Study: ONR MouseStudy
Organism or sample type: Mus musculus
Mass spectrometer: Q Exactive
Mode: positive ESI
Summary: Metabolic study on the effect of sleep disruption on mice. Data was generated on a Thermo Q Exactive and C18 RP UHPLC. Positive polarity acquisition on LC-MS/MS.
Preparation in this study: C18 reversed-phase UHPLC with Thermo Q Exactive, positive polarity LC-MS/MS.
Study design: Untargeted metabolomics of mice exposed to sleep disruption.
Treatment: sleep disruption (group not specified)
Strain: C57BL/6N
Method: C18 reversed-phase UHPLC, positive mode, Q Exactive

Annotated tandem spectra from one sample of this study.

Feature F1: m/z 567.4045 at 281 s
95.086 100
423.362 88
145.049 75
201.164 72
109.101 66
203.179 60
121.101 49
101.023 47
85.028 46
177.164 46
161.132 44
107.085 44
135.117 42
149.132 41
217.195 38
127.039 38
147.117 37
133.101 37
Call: Ion formula C36H55O5+; adduct and structure open.
Assigned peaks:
- 423.362: C30H47O+
- 217.195: C16H25+
- 203.179: C15H23+
- 201.164: C15H21+
- 177.164: C13H21+
- 161.132: C12H17+
- 149.132: C11H17+
- 147.117: C11H15+
- 145.049: C6H9O4+
- 135.117: C10H15+
- 133.101: C10H13+
- 127.039: C6H7O3+
- 121.101: C9H13+
- 109.101: C8H13+
- 107.085: C8H11+
- 101.023: C4H5O3+
- 95.086: C7H11+
- 85.028: C4H5O2+

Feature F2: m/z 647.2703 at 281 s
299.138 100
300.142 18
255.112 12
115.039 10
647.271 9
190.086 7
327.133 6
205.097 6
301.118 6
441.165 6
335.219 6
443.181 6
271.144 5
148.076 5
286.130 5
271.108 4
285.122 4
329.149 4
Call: No annotation.

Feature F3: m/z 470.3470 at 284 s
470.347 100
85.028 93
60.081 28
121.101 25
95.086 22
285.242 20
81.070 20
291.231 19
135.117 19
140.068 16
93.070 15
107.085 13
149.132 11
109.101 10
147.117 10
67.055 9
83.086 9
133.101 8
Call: Lipid: CAR 19:2;O2 (C26H47NO6, [M+H]+). The places of the oxygens and of any double bond are not determined.
Assigned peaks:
- 470.347: C26H48NO6+ precursor
- 291.231: C19H31O2+
- 285.242: C17H33O3+
- 149.132: C11H17+
- 147.117: C11H15+
- 135.117: C10H15+
- 133.101: C10H13+
- 121.101: C9H13+
- 109.101: C8H13+
- 107.085: C8H11+
- 95.086: C7H11+
- 93.070: C7H9+
- 85.028: C4H5O2+
- 83.086: C6H11+
- 81.070: C6H9+
- 67.055: C5H7+
- 60.081: C3H10N+

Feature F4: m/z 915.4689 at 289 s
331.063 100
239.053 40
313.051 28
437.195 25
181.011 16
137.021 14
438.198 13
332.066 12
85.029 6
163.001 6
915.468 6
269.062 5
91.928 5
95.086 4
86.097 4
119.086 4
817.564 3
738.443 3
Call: C47H72NaO16+; most likely C47H72O16 as [M+Na]+. No structure assigned.
Assigned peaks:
- 915.468: C47H72NaO16+ precursor
- 438.198: C33H26O+•
- 331.063: C11H16NaO10+
- 313.051: C11H14NaO9+
- 269.062: C10H14NaO7+
- 239.053: C9H12NaO6+
- 181.011: C6H6NaO5+
- 163.001: C6H4NaO4+
- 137.021: C5H6NaO3+
- 95.086: C7H11+
- 85.029: C4H5O2+

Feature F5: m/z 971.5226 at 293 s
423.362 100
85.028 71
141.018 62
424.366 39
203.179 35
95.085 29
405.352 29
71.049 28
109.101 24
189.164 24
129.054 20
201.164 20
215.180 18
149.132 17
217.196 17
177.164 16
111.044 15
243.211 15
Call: Ion formula C49H79O19+; adduct and structure open.
Assigned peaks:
- 423.362: C30H47O+
- 405.352: C30H45+
- 243.211: C18H27+
- 217.196: C16H25+
- 215.180: C16H23+
- 203.179: C15H23+
- 201.164: C15H21+
- 189.164: C14H21+
- 177.164: C13H21+
- 149.132: C11H17+
- 141.018: C6H5O4+
- 129.054: C6H9O3+
- 111.044: C6H7O2+
- 109.101: C8H13+
- 95.085: C7H11+
- 85.028: C4H5O2+
- 71.049: C4H7O+

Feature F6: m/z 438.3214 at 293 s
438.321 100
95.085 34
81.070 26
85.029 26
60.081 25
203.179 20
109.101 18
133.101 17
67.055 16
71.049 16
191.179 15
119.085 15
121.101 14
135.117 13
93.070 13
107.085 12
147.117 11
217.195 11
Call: Level 3: CAR 18:3;O | C25H43NO5 | [M+H]+. Only the carbons, unsaturation and extra oxygens of the chain are known.
Assigned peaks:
- 438.321: C25H44NO5+ precursor
- 217.195: C16H25+
- 203.179: C15H23+
- 191.179: C14H23+
- 147.117: C11H15+
- 135.117: C10H15+
- 133.101: C10H13+
- 121.101: C9H13+
- 119.085: C9H11+
- 109.101: C8H13+
- 107.085: C8H11+
- 95.085: C7H11+
- 93.070: C7H9+
- 85.029: C4H5O2+
- 81.070: C6H9+
- 71.049: C4H7O+
- 67.055: C5H7+
- 60.081: C3H10N+

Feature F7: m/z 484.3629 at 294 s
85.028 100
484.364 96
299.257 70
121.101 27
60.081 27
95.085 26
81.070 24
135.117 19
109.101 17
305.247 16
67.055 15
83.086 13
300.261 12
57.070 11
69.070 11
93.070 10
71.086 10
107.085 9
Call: CAR 20:2;O2, C27H49NO6, [M+H]+; acylcarnitine by its class-specific fragments.
Assigned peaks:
- 484.364: C27H50NO6+ precursor
- 305.247: C20H33O2+
- 299.257: C18H35O3+
- 135.117: C10H15+
- 121.101: C9H13+
- 109.101: C8H13+
- 107.085: C8H11+
- 95.085: C7H11+
- 93.070: C7H9+
- 85.028: C4H5O2+
- 83.086: C6H11+
- 81.070: C6H9+
- 71.086: C5H11+
- 69.070: C5H9+
- 67.055: C5H7+
- 60.081: C3H10N+
- 57.070: C4H9+

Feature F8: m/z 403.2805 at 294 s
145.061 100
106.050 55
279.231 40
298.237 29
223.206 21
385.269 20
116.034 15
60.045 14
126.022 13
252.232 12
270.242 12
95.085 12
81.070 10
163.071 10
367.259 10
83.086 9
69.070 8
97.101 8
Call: C20H39N2O6+; most likely C20H38N2O6 as [M+H]+. No structure assigned.
Ranked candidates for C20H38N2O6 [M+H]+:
- CCCCCCCCCCCCC(O)CC(=O)NCC(=O)NC(CO)C(=O)O (in silico) 8%
- CC(C)CCCCCCCCCC(O)CC(=O)NCC(=O)NC(CO)C(=O)O (in silico) 7%
- none of these 85%
Assigned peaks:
- 385.269: C20H37N2O5+ loss of H2O
- 367.259: C20H35N2O4+ loss of 2 H2O
- 298.237: C17H32NO3+
- 279.231: C18H31O2+
- 270.242: C16H32NO2+
- 252.232: C16H30NO+
- 223.206: C15H27O+
- 163.071: C5H11N2O4+
- 145.061: C5H9N2O3+
- 116.034: C4H6NO3+
- 106.050: C3H8NO3+
- 97.101: C7H13+
- 95.085: C7H11+
- 83.086: C6H11+
- 81.070: C6H9+
- 69.070: C5H9+
- 60.045: C2H6NO+

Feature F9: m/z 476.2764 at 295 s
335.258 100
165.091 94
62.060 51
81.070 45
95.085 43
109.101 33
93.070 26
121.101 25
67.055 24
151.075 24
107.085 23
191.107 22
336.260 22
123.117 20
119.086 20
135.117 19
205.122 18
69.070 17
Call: Lipid: LPE 18:3 (C23H42NO7P, [M+H]+).
Assigned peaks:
- 335.258: C21H35O3+
- 205.122: C13H17O2+
- 191.107: C12H15O2+
- 165.091: C10H13O2+
- 151.075: C9H11O2+
- 135.117: C10H15+
- 123.117: C9H15+
- 121.101: C9H13+
- 119.086: C9H11+
- 109.101: C8H13+
- 107.085: C8H11+
- 95.085: C7H11+
- 93.070: C7H9+
- 81.070: C6H9+
- 69.070: C5H9+
- 67.055: C5H7+
- 62.060: C2H8NO+

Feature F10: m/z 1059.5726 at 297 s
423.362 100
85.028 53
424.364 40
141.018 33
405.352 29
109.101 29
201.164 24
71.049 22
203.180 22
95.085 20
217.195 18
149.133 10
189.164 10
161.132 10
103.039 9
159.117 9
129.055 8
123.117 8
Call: Ion formula C53H87O21+; adduct and structure open.
Assigned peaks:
- 423.362: C30H47O+
- 405.352: C30H45+
- 217.195: C16H25+
- 203.180: C15H23+
- 201.164: C15H21+
- 189.164: C14H21+
- 161.132: C12H17+
- 159.117: C12H15+
- 149.133: C11H17+
- 141.018: C6H5O4+
- 129.055: C6H9O3+
- 123.117: C9H15+
- 109.101: C8H13+
- 103.039: C4H7O3+
- 95.085: C7H11+
- 85.028: C4H5O2+
- 71.049: C4H7O+

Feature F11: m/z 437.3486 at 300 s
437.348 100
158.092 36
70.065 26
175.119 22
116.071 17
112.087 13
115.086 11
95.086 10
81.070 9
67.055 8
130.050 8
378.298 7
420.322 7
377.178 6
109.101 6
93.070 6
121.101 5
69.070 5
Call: C24H45N4O3+; most likely C24H44N4O3 as [M+H]+. No structure assigned.
Assigned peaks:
- 437.348: C24H45N4O3+ precursor
- 420.322: C24H42N3O3+ loss of NH3
- 175.119: C6H15N4O2+
- 158.092: C6H12N3O2+
- 130.050: C5H8NO3+
- 121.101: C9H13+
- 116.071: C5H10NO2+
- 115.086: C5H11N2O+
- 112.087: C5H10N3+
- 109.101: C8H13+
- 95.086: C7H11+
- 93.070: C7H9+
- 81.070: C6H9+
- 70.065: C4H8N+
- 69.070: C5H9+
- 67.055: C5H7+

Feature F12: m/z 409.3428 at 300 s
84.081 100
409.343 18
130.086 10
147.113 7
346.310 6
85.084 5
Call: C24H45N2O3+; most likely C24H44N2O3 as [M+H]+. No structure assigned.
Assigned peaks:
- 409.343: C24H45N2O3+ precursor
- 346.310: C23H40NO+ loss of CH5NO2
- 147.113: C6H15N2O2+
- 130.086: C6H12NO2+
- 84.081: C5H10N+

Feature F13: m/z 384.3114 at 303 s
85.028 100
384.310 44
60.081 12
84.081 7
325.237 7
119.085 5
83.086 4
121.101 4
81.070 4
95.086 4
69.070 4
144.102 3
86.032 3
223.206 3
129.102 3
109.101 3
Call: [M+H]+ of CAR 15:1, C22H41NO4 (rule-based lipid annotation).
Assigned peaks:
- 384.310: C22H42NO4+ precursor
- 325.237: C19H33O4+ loss of C3H9N
- 119.085: C9H11+
- 85.028: C4H5O2+
- 84.081: C5H10N+
- 60.081: C3H10N+

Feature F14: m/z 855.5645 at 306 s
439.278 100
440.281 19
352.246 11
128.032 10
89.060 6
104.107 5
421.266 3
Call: C42H80N4NaO12+; most likely C21H40N2O6 as [2M+Na]+. No structure assigned. Another ion of the same compound would help confirm this.
Assigned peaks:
- 128.032: C3H7NNaO3+
- 104.107: C5H14NO+

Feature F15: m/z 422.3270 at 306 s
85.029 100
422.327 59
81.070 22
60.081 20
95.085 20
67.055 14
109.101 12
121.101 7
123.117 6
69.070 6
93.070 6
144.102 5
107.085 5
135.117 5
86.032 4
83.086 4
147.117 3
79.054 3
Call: acylcarnitine; CAR 18:3; C25H43NO4; [M+H]+.
Assigned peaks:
- 422.327: C25H44NO4+ precursor
- 144.102: C7H14NO2+
- 135.117: C10H15+
- 123.117: C9H15+
- 121.101: C9H13+
- 109.101: C8H13+
- 107.085: C8H11+
- 95.085: C7H11+
- 93.070: C7H9+
- 85.029: C4H5O2+
- 81.070: C6H9+
- 69.070: C5H9+
- 67.055: C5H7+
- 60.081: C3H10N+
